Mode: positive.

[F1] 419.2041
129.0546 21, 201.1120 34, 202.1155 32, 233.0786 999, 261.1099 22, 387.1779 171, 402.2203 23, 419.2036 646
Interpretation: Likely formula C21H32O7 ([M+Na]+, ion C21H32NaO7+). Confidence 0.94. RT 9.7 min.
Fragment ions: 233.0786 C11H14NaO4+ (loss of C10H18O3) | 387.1779 C20H28NaO6+ (loss of CH4O) | 419.2036 precursor

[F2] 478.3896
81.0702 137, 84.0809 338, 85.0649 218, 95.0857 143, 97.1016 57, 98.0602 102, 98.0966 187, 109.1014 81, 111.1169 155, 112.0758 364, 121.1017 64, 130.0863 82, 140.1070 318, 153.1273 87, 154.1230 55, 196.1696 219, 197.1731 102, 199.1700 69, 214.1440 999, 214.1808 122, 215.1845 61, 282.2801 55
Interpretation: Ion formula probably C29H52NO4+. Confidence 0.52. RT 11.6 min.
Fragment ions: 81.0702 C6H9+ | 84.0809 C5H10N+ | 85.0649 C5H9O+ | 95.0857 C7H11+ | 97.1016 C7H13+ | 98.0602 C5H8NO+ | 98.0966 C6H12N+ | 109.1014 C8H13+ | 111.1169 C8H15+ | 112.0758 C6H10NO+ | 121.1017 C9H13+ | 130.0863 C6H12NO2+ | 140.1070 C8H14NO+ | 153.1273 C10H17O+ | 154.1230 C9H16NO+ | 196.1696 C12H22NO+ | 199.1700 C12H23O2+ | 214.1440 C11H20NO3+ | 214.1808 C12H24NO2+ | 282.2801 C18H36NO+ (loss of C11H16O3)

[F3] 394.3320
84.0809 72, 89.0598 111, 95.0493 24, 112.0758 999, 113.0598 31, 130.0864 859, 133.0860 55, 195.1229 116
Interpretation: Ion formula probably C24H44NO3+. Confidence 0.85. RT 11.2 min.
Fragment ions: 84.0809 C5H10N+ | 112.0758 C6H10NO+ | 130.0864 C6H12NO2+

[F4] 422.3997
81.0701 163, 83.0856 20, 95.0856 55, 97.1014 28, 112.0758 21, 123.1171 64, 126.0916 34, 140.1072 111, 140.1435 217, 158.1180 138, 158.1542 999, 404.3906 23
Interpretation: Ion formula C27H52NO2+; adduct and structure open. Confidence 1.00. RT 11.8 min.
Fragment ions: 81.0701 C6H9+ | 95.0856 C7H11+ | 123.1171 C9H15+ | 140.1072 C8H14NO+ | 140.1435 C9H18N+ | 158.1180 C8H16NO2+ | 158.1542 C9H20NO+

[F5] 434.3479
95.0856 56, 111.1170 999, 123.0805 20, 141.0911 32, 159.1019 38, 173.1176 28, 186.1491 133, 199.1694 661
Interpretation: Ion formula probably C23H48NO6+. Confidence 0.55. RT 10.7 min.
Fragment ions: 95.0856 C7H11+ | 111.1170 C8H15+ | 186.1491 C10H20NO2+ | 199.1694 C12H23O2+

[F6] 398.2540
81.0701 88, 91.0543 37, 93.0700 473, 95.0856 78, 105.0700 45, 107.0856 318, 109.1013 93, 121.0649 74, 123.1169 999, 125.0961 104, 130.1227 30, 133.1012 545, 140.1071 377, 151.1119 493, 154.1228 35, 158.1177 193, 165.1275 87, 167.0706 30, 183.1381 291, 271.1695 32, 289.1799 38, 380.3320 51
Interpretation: Ion formula C21H36NO6+; adduct and structure open. Confidence 0.96. RT 10.0 min.
Fragment ions: 81.0701 C6H9+ | 93.0700 C7H9+ | 95.0856 C7H11+ | 105.0700 C8H9+ | 107.0856 C8H11+ | 109.1013 C8H13+ | 121.0649 C8H9O+ | 123.1169 C9H15+ | 125.0961 C8H13O+ | 133.1012 C10H13+ | 151.1119 C10H15O+ | 158.1177 C8H16NO2+ | 165.1275 C11H17O+ | 183.1381 C11H19O2+

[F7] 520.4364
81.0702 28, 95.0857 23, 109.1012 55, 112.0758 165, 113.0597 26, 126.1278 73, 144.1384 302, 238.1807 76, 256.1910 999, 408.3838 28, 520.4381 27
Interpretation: Ion formula probably C32H58NO4+. Confidence 0.82. RT 12.0 min.
Fragment ions: 109.1012 C8H13+ | 112.0758 C6H10NO+ | 126.1278 C8H16N+ | 144.1384 C8H18NO+ | 238.1807 C14H24NO2+ | 256.1910 C14H26NO3+ | 520.4381 precursor

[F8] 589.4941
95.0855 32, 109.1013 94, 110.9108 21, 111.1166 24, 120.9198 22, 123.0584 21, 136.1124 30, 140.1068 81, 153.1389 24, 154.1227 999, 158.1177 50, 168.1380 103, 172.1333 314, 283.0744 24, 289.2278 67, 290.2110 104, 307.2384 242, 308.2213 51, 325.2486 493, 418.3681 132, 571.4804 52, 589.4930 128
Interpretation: Likely formula C36H64N2O4 ([M+H]+, ion C36H65N2O4+). Confidence 0.74. RT 11.6 min.
Fragment ions: 109.1013 C8H13+ | 140.1068 C8H14NO+ | 154.1227 C9H16NO+ | 158.1177 C8H16NO2+ | 168.1380 C10H18NO+ | 172.1333 C9H18NO2+ | 289.2278 C18H29N2O+ | 290.2110 C18H28NO2+ | 307.2384 C18H31N2O2+ | 325.2486 C18H33N2O3+ | 418.3681 C27H48NO2+ (loss of C9H17NO2) | 589.4930 precursor

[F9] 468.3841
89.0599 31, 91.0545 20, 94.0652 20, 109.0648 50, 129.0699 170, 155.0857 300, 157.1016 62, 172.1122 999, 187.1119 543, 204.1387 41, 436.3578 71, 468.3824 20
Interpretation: Ion formula C31H50NO2+; adduct and structure open. Confidence 0.95. RT 12.2 min.
Fragment ions: 109.0648 C7H9O+ | 129.0699 C10H9+ | 155.0857 C12H11+ | 157.1016 C12H13+ | 172.1122 C12H14N+ | 187.1119 C13H15O+ | 204.1387 C13H18NO+ | 436.3578 C30H46NO+ (loss of CH4O) | 468.3824 precursor

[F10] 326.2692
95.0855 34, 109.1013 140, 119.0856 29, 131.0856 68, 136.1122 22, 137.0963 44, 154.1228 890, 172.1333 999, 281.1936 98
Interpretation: Likely formula C19H35NO3 ([M+H]+, ion C19H36NO3+). Confidence 0.75. RT 10.3 min.
Possible structures for C19H35NO3 [M+H]+ (probability): 0.37 2-[1-[(decanoylamino)methyl]cyclohexyl]acetic acid, CCCCCCCCCC(=O)NCC1(CC(=O)O)CCCCC1 | 0.63 other
Fragment ions: 109.1013 C8H13+ | 131.0856 C10H11+ (loss of C9H25NO3) | 137.0963 C9H13O+ (loss of C10H23NO2) | 154.1228 C9H16NO+ (loss of C10H20O2) | 172.1333 C9H18NO2+ (loss of C10H18O)

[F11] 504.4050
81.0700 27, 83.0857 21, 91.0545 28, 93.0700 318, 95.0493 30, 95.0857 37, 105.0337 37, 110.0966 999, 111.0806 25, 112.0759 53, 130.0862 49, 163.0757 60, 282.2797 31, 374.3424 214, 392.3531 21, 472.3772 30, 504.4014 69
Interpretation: Level 4: C31H54NO4+. RT 11.7 min.
Fragment ions: 93.0700 C7H9+ | 110.0966 C7H12N+ | 112.0759 C6H10NO+ | 130.0862 C6H12NO2+ | 163.0757 C10H11O2+ | 374.3424 C25H44NO+ (loss of C6H10O3) | 504.4014 precursor

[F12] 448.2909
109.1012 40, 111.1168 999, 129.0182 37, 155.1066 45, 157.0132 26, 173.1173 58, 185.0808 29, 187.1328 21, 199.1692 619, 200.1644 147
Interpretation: Likely formula C22H38O8 ([M+NH4]+, ion C22H42NO8+). Confidence 0.94. RT 10.9 min.
Fragment ions: 111.1168 C8H15+ | 155.1066 C9H15O2+ | 173.1173 C9H17O3+ | 199.1692 C12H23O2+ | 200.1644 C11H22NO2+

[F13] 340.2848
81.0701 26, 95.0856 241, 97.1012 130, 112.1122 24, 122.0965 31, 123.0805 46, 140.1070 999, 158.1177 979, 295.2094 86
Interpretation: Likely formula C20H37NO3 ([M+H]+, ion C20H38NO3+). Confidence 0.80. RT 10.6 min.
Fragment ions: 95.0856 C7H11+ | 97.1012 C7H13+ | 123.0805 C8H11O+ | 140.1070 C8H14NO+ | 158.1177 C8H16NO2+ (loss of C12H22O)

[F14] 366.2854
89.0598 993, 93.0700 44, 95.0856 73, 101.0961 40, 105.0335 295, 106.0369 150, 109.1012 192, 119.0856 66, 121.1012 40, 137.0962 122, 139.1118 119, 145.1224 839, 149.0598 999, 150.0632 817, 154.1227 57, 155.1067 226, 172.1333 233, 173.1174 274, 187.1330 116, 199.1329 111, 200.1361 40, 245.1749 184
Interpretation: Ion formula C18H40NO6+; adduct and structure open. Confidence 0.91. RT 9.7 min.
Fragment ions: 89.0598 C4H9O2+ | 93.0700 C7H9+ | 95.0856 C7H11+ | 101.0961 C6H13O+ | 105.0335 C7H5O+ | 109.1012 C8H13+ | 119.0856 C9H11+ | 137.0962 C9H13O+ | 139.1118 C9H15O+ | 145.1224 C8H17O2+ | 149.0598 C9H9O2+ | 154.1227 C9H16NO+ | 155.1067 C9H15O2+ | 172.1333 C9H18NO2+ (loss of C9H22O4) | 173.1174 C9H17O3+ (loss of C9H23NO3) | 187.1330 C10H19O3+ (loss of C8H21NO3) | 199.1329 C11H19O3+ (loss of C7H21NO3)

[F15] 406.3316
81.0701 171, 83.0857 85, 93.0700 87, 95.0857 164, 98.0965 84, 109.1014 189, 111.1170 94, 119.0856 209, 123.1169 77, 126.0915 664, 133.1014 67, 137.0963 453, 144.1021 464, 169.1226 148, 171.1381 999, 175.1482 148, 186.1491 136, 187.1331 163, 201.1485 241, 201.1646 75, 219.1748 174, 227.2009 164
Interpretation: Likely formula C25H43NO3 ([M+H]+, ion C25H44NO3+). Confidence 0.80. RT 11.0 min.
Fragment ions: 81.0701 C6H9+ | 83.0857 C6H11+ | 93.0700 C7H9+ | 95.0857 C7H11+ | 98.0965 C6H12N+ | 109.1014 C8H13+ | 111.1170 C8H15+ | 119.0856 C9H11+ | 123.1169 C9H15+ | 126.0915 C7H12NO+ | 133.1014 C10H13+ | 137.0963 C9H13O+ | 144.1021 C7H14NO2+ | 169.1226 C10H17O2+ | 171.1381 C10H19O2+ | 175.1482 C13H19+ | 186.1491 C10H20NO2+ | 187.1331 C10H19O3+ | 201.1485 C11H21O3+ | 201.1646 C15H21+ | 219.1748 C15H23O+ (loss of C10H21NO2) | 227.2009 C14H27O2+ (loss of C11H17NO)

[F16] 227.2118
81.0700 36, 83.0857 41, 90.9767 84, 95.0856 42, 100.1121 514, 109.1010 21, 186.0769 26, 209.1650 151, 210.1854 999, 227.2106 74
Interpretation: Ion formula C13H27N2O+; adduct and structure open. Confidence 0.99. RT 12.0 min.
Fragment ions: 83.0857 C6H11+ (loss of C7H16N2O) | 95.0856 C7H11+ (loss of C6H16N2O) | 100.1121 C6H14N+ (loss of C7H13NO) | 210.1854 C13H24NO+ (loss of NH3) | 227.2106 precursor

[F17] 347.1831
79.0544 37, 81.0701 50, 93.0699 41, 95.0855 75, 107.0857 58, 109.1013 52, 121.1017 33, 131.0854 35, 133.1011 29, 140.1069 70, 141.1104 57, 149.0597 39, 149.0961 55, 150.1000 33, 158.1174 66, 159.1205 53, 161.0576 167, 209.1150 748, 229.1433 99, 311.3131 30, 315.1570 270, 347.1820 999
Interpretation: Ion formula C18H28NaO5+; adduct and structure open. Another ion of the same compound would help confirm this. Confidence 0.92. RT 9.9 min.
Fragment ions: 79.0544 C6H7+ | 81.0701 C6H9+ | 93.0699 C7H9+ | 95.0855 C7H11+ | 107.0857 C8H11+ | 109.1013 C8H13+ | 121.1017 C9H13+ | 131.0854 C10H11+ | 149.0597 C9H9O2+ (loss of C9H19NaO3) | 149.0961 C10H13O+ (loss of C8H15NaO4) | 161.0576 C8H10NaO2+ (loss of C10H18O3) | 209.1150 C10H18NaO3+ (loss of C8H10O2) | 229.1433 C12H21O4+ (loss of C6H7NaO) | 315.1570 C17H24NaO4+ (loss of CH4O) | 347.1820 precursor

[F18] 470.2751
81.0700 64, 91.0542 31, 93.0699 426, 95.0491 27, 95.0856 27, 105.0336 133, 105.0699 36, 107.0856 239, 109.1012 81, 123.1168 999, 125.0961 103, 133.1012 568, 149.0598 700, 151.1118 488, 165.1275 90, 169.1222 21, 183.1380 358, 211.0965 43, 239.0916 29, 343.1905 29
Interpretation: Likely formula C24H36O8 ([M+NH4]+, ion C24H40NO8+). Confidence 0.96. RT 9.9 min.
Fragment ions: 81.0700 C6H9+ | 93.0699 C7H9+ | 105.0336 C7H5O+ | 107.0856 C8H11+ | 109.1012 C8H13+ | 123.1168 C9H15+ | 125.0961 C8H13O+ | 133.1012 C10H13+ | 149.0598 C9H9O2+ | 151.1118 C10H15O+ | 165.1275 C11H17O+ | 183.1380 C11H19O2+ | 211.0965 C11H15O4+

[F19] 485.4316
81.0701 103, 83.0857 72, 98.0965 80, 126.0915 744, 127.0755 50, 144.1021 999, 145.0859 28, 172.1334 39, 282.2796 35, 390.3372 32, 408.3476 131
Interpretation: Ion formula probably C28H57N2O4+. Confidence 0.55. RT 11.3 min.
Fragment ions: 81.0701 C6H9+ | 83.0857 C6H11+ | 98.0965 C6H12N+ | 126.0915 C7H12NO+ | 127.0755 C7H11O2+ | 144.1021 C7H14NO2+ | 408.3476 C25H46NO3+ (loss of C3H11NO)

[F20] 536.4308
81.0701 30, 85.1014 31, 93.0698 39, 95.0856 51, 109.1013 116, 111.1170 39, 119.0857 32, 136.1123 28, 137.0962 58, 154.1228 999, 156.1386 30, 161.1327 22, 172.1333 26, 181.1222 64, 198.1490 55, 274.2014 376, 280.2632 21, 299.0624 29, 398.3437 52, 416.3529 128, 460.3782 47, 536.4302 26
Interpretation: Ion formula C32H58NO5+; adduct and structure open. Confidence 0.99. RT 11.6 min.
Fragment ions: 95.0856 C7H11+ | 109.1013 C8H13+ | 137.0962 C9H13O+ | 154.1228 C9H16NO+ | 181.1222 C11H17O2+ | 198.1490 C11H20NO2+ | 274.2014 C14H28NO4+ | 416.3529 C27H46NO2+ (loss of C5H12O3) | 460.3782 C29H50NO3+ (loss of C3H8O2) | 536.4302 precursor

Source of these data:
Source given for the study: environmental samples
Acquired on: Q Exactive
Study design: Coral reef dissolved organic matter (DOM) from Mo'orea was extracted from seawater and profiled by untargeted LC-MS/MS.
Material: seawater DOM (PPL extract)
Method: Q Exactive LC-MS/MS, PPL extract
Setting: coral reef, Mo'orea
Data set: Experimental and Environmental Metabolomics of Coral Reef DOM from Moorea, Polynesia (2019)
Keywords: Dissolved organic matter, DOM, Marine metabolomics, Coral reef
